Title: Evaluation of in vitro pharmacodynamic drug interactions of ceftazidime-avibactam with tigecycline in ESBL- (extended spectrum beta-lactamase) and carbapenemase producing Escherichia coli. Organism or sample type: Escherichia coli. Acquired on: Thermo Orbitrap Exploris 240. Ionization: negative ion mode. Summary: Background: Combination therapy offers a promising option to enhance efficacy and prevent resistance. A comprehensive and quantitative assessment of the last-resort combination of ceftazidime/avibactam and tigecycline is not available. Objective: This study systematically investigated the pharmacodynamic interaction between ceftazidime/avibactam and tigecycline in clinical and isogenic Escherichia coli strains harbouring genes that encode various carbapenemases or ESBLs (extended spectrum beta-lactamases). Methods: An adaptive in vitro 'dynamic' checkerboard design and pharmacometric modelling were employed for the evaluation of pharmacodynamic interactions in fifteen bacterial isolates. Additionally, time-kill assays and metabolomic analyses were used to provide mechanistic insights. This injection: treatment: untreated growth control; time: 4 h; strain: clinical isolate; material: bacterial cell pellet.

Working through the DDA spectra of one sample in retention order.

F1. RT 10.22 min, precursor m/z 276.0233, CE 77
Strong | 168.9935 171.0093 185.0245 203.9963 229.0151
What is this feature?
Unassigned.

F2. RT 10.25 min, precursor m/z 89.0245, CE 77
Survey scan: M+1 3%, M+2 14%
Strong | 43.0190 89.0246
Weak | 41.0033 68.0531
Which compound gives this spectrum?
Peaks explained: 43.0190 C2H3O-, 41.0033 C2HO-. Ion formula C3H5O3-; adduct and structure open.

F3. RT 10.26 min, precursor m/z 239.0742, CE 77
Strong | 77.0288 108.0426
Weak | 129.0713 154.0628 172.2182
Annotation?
No annotation.

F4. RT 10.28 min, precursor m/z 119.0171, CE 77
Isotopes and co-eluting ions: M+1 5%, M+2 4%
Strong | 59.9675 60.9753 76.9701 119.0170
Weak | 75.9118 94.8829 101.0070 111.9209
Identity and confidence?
Assigned ions: 101.0070 C4H5OS-, 76.9701 CHO2S-, 60.9753 CHOS-. Ion formula probably C4H7O2S-. Likely class: Sulfonyls.

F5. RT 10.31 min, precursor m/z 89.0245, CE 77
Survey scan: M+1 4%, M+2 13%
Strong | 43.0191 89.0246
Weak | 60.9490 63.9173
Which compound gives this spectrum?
Ion formula C3H5O3-; adduct and structure open.
